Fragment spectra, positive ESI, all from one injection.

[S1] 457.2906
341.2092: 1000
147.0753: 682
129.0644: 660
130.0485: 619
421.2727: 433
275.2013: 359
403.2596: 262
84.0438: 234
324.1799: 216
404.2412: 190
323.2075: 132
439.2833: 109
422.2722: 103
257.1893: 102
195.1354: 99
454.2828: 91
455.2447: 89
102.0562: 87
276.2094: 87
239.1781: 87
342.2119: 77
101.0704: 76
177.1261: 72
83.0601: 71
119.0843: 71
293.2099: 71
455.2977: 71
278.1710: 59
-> Likely formula C23H40N2O7 ([M+H]+, ion C23H41N2O7+). Class: Carboxylic acids and derivatives. Confidence 0.95. Observed at 3.4 min.
Assigned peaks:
  83.0601 C4H7N2+
  84.0438 C4H6NO+
  101.0704 C4H9N2O+
  119.0843 C9H11+
  147.0753 C5H11N2O3+
  177.1261 C12H17O+
  239.1781 C18H23+
  275.2013 C18H27O2+
  293.2099 C18H29O3+
  323.2075 C15H31O7+
  324.1799 C17H26NO5+
  341.2092 C22H29O3+
  403.2596 C23H35N2O4+
  404.2412 C23H34NO5+

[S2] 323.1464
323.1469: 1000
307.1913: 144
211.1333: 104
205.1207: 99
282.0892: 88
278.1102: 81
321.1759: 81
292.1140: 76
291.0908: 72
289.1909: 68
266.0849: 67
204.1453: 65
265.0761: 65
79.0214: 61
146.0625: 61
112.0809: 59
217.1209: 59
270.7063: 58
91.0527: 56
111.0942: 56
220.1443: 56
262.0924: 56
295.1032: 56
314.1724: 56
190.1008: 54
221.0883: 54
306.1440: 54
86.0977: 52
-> Not annotated. Observed at 3.5 min.

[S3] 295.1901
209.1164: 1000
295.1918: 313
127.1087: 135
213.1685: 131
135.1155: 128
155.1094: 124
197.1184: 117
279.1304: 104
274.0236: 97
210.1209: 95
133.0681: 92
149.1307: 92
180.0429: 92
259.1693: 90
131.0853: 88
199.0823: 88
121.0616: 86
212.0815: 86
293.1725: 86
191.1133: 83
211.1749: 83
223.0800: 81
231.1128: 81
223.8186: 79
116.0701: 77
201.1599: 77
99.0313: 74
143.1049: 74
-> The ion is C17H27O4+. Confidence 0.95. Observed at 3.8 min.
Assigned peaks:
  131.0853 C10H11+
  135.1155 C10H15+
  209.1164 C12H17O3+
  259.1693 C17H23O2+
  295.1918 C17H27O4+ precursor

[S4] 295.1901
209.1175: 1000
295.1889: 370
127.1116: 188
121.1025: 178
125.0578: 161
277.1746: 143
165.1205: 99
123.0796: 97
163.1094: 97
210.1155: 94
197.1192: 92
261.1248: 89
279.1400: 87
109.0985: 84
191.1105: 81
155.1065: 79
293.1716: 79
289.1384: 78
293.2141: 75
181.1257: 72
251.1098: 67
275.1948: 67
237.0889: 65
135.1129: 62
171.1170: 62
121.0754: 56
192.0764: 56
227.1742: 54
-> The ion is C17H27O4+. Confidence 0.99. Observed at 3.9 min.
Assigned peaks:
  123.0796 C8H11O+
  127.1116 C8H15O+
  155.1065 C9H15O2+
  209.1175 C12H17O3+
  295.1889 C17H27O4+ precursor

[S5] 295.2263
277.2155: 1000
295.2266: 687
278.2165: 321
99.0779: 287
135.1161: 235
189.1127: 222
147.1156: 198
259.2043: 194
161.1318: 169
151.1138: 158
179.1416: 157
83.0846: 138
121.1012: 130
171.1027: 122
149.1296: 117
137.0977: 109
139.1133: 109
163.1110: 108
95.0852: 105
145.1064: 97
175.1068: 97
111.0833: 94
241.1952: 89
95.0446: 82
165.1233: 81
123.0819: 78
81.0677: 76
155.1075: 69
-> The ion is C18H31O3+. Confidence 1.00. Observed at 4.1 min.
Assigned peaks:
  83.0846 C6H11+
  95.0852 C7H11+
  121.1012 C9H13+
  135.1161 C10H15+
  147.1156 C11H15+
  161.1318 C12H17+
  163.1110 C11H15O+
  179.1416 C12H19O+
  241.1952 C18H25+
  259.2043 C18H27O+
  277.2155 C18H29O2+
  295.2266 C18H31O3+ precursor

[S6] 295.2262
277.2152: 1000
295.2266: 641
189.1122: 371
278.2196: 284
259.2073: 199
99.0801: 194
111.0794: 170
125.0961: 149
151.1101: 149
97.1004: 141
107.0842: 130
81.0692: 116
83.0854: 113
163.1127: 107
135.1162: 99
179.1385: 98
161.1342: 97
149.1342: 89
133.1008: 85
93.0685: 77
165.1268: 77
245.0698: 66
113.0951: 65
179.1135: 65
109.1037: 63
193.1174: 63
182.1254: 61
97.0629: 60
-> The ion is C18H31O3+. Confidence 1.00. Observed at 4.2 min.
Assigned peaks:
  81.0692 C6H9+
  83.0854 C6H11+
  97.1004 C7H13+
  99.0801 C6H11O+
  111.0794 C7H11O+
  113.0951 C7H13O+
  125.0961 C8H13O+
  133.1008 C10H13+
  135.1162 C10H15+
  165.1268 C11H17O+
  277.2152 C18H29O2+
  295.2266 C18H31O3+ precursor

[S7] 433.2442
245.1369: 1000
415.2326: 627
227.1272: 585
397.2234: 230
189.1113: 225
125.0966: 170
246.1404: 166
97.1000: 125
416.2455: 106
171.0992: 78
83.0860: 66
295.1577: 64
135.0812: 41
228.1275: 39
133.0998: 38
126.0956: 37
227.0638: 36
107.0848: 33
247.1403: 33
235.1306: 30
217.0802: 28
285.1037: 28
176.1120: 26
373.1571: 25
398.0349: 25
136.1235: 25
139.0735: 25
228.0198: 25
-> Tentative composition C21H37O9+. Observed at 4.3 min.
Assigned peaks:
  83.0860 C6H11+
  97.1000 C7H13+
  125.0966 C8H13O+
  189.1113 C9H17O4+
  227.1272 C12H19O4+
  245.1369 C12H21O5+
  397.2234 C21H33O7+
  415.2326 C21H35O8+

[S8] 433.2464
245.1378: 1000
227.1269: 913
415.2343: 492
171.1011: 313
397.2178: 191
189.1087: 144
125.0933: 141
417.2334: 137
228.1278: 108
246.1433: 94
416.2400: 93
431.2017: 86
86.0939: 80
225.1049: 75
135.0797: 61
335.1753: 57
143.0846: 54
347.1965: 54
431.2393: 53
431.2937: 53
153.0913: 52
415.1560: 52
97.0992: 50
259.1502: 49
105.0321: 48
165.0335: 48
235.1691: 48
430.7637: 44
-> Tentative composition C21H37O9+. Observed at 4.3 min.
Assigned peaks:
  135.0797 C9H11O+
  143.0846 C11H11+
  153.0913 C9H13O2+
  171.1011 C9H15O3+
  227.1269 C12H19O4+
  235.1691 C15H23O2+
  245.1378 C12H21O5+
  415.2343 C21H35O8+

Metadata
Organism or sample type: Homo sapiens
MS platform: maXis
Study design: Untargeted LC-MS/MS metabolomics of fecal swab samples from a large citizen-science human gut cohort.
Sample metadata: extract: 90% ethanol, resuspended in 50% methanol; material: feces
Title: AmericanGut3K dataset
Keywords: Fecal
